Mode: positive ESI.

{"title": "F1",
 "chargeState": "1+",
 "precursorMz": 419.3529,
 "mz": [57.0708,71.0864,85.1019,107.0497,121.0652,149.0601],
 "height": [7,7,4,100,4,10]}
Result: Ion formula C27H47O3+; adduct and structure open. Class: Fatty Acyls. RT 12.9 min. CE 27.5.
Peak formulas, by exact mass: 149.0601 = C9H9O2+; 107.0497 = C7H7O+; 85.1019 = C6H13+; 71.0864 = C5H11+; 57.0708 = C4H9+

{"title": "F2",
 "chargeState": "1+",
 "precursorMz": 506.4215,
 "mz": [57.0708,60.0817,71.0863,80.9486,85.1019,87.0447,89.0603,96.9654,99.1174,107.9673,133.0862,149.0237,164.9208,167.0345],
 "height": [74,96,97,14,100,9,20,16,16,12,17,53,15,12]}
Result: Ion formula C31H56NO4+; adduct and structure open. RT 7.6 min. CE 27.5.
Peak formulas, by exact mass: 167.0345 = C8H7O4+; 149.0237 = C8H5O3+; 99.1174 = C7H15+; 87.0447 = C4H7O2+; 85.1019 = C6H13+; 71.0863 = C5H11+; 57.0708 = C4H9+

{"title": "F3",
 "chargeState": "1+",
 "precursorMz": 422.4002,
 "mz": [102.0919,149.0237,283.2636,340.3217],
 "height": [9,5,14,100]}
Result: Ion formula probably C27H52NO2+. RT 6.1 min. CE 27.5.
Peak formulas, by exact mass: 340.3217 = C21H42NO2+ (C6H10 lost); 283.2636 = C18H35O2+ (C9H17N lost); 102.0919 = C5H12NO+

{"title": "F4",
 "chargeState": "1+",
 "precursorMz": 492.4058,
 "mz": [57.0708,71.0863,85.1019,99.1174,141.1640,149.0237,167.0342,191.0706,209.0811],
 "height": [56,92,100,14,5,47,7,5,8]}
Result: Ion C30H54NO4+, likely [M+NH4]+ of C30H50O4; structure open. Class: Benzene and substituted derivatives. RT 7.2 min. CE 27.5.
Peak formulas, by exact mass: 209.0811 = C11H13O4+; 191.0706 = C11H11O3+; 167.0342 = C8H7O4+; 149.0237 = C8H5O3+; 141.1640 = C10H21+; 99.1174 = C7H15+; 85.1019 = C6H13+; 71.0863 = C5H11+; 57.0708 = C4H9+
Possible structures for C30H50O4 [M+NH4]+ (probability): 15% Diundecyl phthalate, CCCCCCCCCCCOC(=O)c1ccccc1C(=O)OCCCCCCCCCCC; 11% bis(9-methyldecyl) benzene-1,2-dicarboxylate, CC(C)CCCCCCCCOC(=O)c1ccccc1C(=O)OCCCCCCCCC(C)C; 4% 1-O-decyl 2-O-dodecyl benzene-1,2-dicarboxylate, CCCCCCCCCCCCOC(=O)c1ccccc1C(=O)OCCCCCCCCCC; 70% something else

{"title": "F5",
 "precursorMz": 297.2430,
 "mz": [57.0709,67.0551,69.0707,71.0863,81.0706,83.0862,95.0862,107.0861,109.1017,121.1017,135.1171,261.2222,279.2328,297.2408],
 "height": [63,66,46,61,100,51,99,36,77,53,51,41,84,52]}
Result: Unassigned. RT 8.0 min. CE 27.5.

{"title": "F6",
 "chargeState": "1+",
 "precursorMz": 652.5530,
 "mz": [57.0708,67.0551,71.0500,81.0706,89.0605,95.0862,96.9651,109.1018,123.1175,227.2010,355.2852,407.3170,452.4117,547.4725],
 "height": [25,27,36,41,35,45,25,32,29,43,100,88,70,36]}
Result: Ion formula C39H74NO6+; adduct and structure open. Class: Glycerolipids. RT 12.8 min. CE 27.5.
Peak formulas, by exact mass: 452.4117 = C28H54NO3+; 407.3170 = C25H43O4+; 355.2852 = C21H39O4+; 227.2010 = C14H27O2+; 109.1018 = C8H13+; 95.0862 = C7H11+; 81.0706 = C6H9+; 71.0500 = C4H7O+; 67.0551 = C5H7+; 57.0708 = C4H9+

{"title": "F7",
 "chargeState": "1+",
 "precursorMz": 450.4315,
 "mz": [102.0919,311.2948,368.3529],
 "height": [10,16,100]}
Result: Ion formula C29H56NO2+; adduct and structure open. RT 8.4 min. CE 27.5.
Peak formulas, by exact mass: 368.3529 = C23H46NO2+ (C6H10 lost); 102.0919 = C5H12NO+

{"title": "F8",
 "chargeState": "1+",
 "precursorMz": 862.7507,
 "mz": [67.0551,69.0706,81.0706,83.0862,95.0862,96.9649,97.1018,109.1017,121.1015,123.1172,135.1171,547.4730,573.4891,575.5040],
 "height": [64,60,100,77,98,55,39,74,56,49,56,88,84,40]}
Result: Ion formula probably C53H100NO7+. RT 15.0 min. CE 27.5.
Peak formulas, by exact mass: 573.4891 = C37H65O4+; 547.4730 = C35H63O4+; 109.1017 = C8H13+; 97.1018 = C7H13+; 95.0862 = C7H11+; 83.0862 = C6H11+; 81.0706 = C6H9+; 69.0706 = C5H9+; 67.0551 = C5H7+

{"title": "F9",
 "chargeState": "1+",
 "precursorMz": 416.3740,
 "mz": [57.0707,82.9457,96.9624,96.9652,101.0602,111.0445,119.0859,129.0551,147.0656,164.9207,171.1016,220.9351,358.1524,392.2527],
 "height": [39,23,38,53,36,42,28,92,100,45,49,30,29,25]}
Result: Ion C24H50NO4+, likely [M+NH4]+ of C24H46O4; structure open. Class: Fatty Acyls. RT 5.7 min. CE 27.5.
Peak formulas, by exact mass: 171.1016 = C9H15O3+; 147.0656 = C6H11O4+; 129.0551 = C6H9O3+; 119.0859 = C9H11+; 111.0445 = C6H7O2+; 101.0602 = C5H9O2+; 57.0707 = C4H9+
Possible structures for C24H46O4 [M+NH4]+ (probability): 16% 1-O-pentadecyl 6-O-propan-2-yl hexanedioate, CCCCCCCCCCCCCCCOC(=O)CCCCC(=O)OC(C)C; 3% bis(2-ethylheptyl) hexanedioate, CCCCCC(CC)COC(=O)CCCCC(=O)OCC(CC)CCCCC (in silico); 81% something else

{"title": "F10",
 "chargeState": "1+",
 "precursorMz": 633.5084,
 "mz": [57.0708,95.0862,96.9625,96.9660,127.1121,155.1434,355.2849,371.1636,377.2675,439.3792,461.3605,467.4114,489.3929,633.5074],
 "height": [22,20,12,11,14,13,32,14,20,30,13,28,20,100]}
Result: Ion C37H70NaO6+, likely [M+Na]+ of C37H70O6; structure open. Class: Glycerolipids. RT 13.7 min. CE 27.5.
Peak formulas, by exact mass: 633.5074 = C37H70NaO6+ (precursor); 489.3929 = C29H54NaO4+ (C8H16O2 lost); 467.4114 = C29H55O4+ (C8H15NaO2 lost); 377.2675 = C21H38NaO4+; 155.1434 = C10H19O+; 127.1121 = C8H15O+; 95.0862 = C7H11+; 57.0708 = C4H9+

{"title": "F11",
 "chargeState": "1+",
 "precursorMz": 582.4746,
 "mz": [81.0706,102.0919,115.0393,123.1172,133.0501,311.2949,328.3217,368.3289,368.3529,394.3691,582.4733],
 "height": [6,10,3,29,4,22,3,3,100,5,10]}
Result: Ion formula C34H64NO6+; adduct and structure open. RT 8.3 min. CE 27.5.
Peak formulas, by exact mass: 582.4733 = C34H64NO6+ (precursor); 394.3691 = C25H48NO2+ (C9H16O4 lost); 368.3529 = C23H46NO2+; 311.2949 = C20H39O2+; 102.0919 = C5H12NO+; 81.0706 = C6H9+

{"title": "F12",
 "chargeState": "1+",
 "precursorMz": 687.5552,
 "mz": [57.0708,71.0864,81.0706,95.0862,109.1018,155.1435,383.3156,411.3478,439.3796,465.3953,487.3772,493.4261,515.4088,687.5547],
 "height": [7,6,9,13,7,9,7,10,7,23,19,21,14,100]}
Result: Ion C41H76NaO6+, likely [M+Na]+ of C41H76O6; structure open. Class: Glycerolipids. RT 14.8 min. CE 27.5.
Peak formulas, by exact mass: 687.5547 = C41H76NaO6+ (precursor); 515.4088 = C31H56NaO4+ (C10H20O2 lost); 487.3772 = C29H52NaO4+; 439.3796 = C27H51O4+; 383.3156 = C21H44NaO4+; 155.1435 = C10H19O+; 109.1018 = C8H13+; 95.0862 = C7H11+; 81.0706 = C6H9+; 71.0864 = C5H11+; 57.0708 = C4H9+

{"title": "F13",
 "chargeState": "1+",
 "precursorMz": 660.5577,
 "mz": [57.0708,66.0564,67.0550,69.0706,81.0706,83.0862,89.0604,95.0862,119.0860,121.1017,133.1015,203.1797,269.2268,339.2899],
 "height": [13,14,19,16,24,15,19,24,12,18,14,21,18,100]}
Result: Ion C41H74NO5+, likely [M+NH4]+ of C41H70O5; structure open. Class: Glycerolipids. RT 11.9 min. CE 27.5.
Peak formulas, by exact mass: 339.2899 = C21H39O3+; 269.2268 = C20H29+; 203.1797 = C15H23+; 133.1015 = C10H13+; 119.0860 = C9H11+; 95.0862 = C7H11+; 83.0862 = C6H11+; 81.0706 = C6H9+; 69.0706 = C5H9+; 67.0550 = C5H7+; 57.0708 = C4H9+

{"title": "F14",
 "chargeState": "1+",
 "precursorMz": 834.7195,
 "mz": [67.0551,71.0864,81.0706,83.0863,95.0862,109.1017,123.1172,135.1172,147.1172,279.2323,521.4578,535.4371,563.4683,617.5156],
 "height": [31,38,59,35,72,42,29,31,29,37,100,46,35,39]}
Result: Ion formula C51H96NO7+; adduct and structure open. Class: Glycerolipids. RT 14.9 min. CE 27.5.
Peak formulas, by exact mass: 617.5156 = C39H69O5+; 563.4683 = C35H63O5+; 535.4371 = C33H59O5+; 521.4578 = C33H61O4+; 279.2323 = C18H31O2+; 147.1172 = C11H15+; 109.1017 = C8H13+; 95.0862 = C7H11+; 83.0863 = C6H11+; 81.0706 = C6H9+; 71.0864 = C5H11+; 67.0551 = C5H7+

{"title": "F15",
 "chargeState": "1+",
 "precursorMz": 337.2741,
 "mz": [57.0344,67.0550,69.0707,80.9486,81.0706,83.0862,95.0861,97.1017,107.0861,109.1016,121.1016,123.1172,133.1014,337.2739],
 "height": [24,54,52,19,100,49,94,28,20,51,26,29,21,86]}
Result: Ion formula C21H37O3+; adduct and structure open. RT 12.3 min. CE 27.5.
Peak formulas, by exact mass: 337.2739 = C21H37O3+ (precursor); 133.1014 = C10H13+; 109.1016 = C8H13+; 107.0861 = C8H11+; 97.1017 = C7H13+; 95.0861 = C7H11+; 83.0862 = C6H11+; 81.0706 = C6H9+; 69.0707 = C5H9+; 67.0550 = C5H7+; 57.0344 = C3H5O+

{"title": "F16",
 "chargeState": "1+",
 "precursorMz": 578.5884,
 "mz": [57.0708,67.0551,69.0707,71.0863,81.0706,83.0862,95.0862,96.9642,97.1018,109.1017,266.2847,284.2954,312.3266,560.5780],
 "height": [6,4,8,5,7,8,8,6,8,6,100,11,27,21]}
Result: Ion formula C38H76NO2+; adduct and structure open. RT 13.9 min. CE 27.5.
Peak formulas, by exact mass: 560.5780 = C38H74NO+ (H2O lost); 312.3266 = C20H42NO+; 284.2954 = C18H38NO+; 266.2847 = C18H36N+; 109.1017 = C8H13+; 97.1018 = C7H13+; 95.0862 = C7H11+; 83.0862 = C6H11+; 81.0706 = C6H9+; 71.0863 = C5H11+; 69.0707 = C5H9+; 57.0708 = C4H9+

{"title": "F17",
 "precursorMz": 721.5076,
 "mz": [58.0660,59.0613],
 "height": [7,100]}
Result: No annotation. RT 10.6 min. CE 27.5.

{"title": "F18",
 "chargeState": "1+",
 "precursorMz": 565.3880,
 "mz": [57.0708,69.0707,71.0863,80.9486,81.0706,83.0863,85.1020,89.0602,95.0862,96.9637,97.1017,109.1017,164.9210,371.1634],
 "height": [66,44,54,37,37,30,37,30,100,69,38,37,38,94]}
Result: Ion formula probably C31H58KO6+. RT 9.4 min. CE 27.5.
Peak formulas, by exact mass: 109.1017 = C8H13+; 97.1017 = C7H13+; 95.0862 = C7H11+; 85.1020 = C6H13+; 83.0863 = C6H11+; 81.0706 = C6H9+; 71.0863 = C5H11+; 69.0707 = C5H9+; 57.0708 = C4H9+

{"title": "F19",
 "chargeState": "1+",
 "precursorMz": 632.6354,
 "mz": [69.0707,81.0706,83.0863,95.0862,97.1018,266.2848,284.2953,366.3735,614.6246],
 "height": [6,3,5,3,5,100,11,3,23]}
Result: Ion formula C42H82NO2+; adduct and structure open. RT 14.9 min. CE 27.5.
Peak formulas, by exact mass: 614.6246 = C42H80NO+ (H2O lost); 284.2953 = C18H38NO+; 266.2848 = C18H36N+; 97.1018 = C7H13+; 83.0863 = C6H11+; 69.0707 = C5H9+

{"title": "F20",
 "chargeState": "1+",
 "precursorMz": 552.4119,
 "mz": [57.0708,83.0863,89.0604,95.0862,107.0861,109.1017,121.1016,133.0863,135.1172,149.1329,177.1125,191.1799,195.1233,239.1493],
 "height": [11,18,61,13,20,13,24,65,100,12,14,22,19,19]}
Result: Ion formula probably C28H58NO9+. RT 8.1 min. CE 27.5.
Peak formulas, by exact mass: 239.1493 = C10H23O6+; 195.1233 = C8H19O5+; 191.1799 = C14H23+; 177.1125 = C8H17O4+; 133.0863 = C6H13O3+; 109.1017 = C8H13+; 107.0861 = C8H11+; 95.0862 = C7H11+; 89.0604 = C4H9O2+; 83.0863 = C6H11+; 57.0708 = C4H9+

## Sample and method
Organism or sample type: Homo sapiens
Mass spectrometer: Thermo Q Exactive Orbitrap
This injection: extract: hexane phase (neutral lipids); clinical group: healthy; material: adipose tissue; sample source: Gluteal WAT; extraction phase: HEX; chromatography: Reversed phase; Thermo Accucore C18 (150 x 2.1mm,2.6um)
Dataset: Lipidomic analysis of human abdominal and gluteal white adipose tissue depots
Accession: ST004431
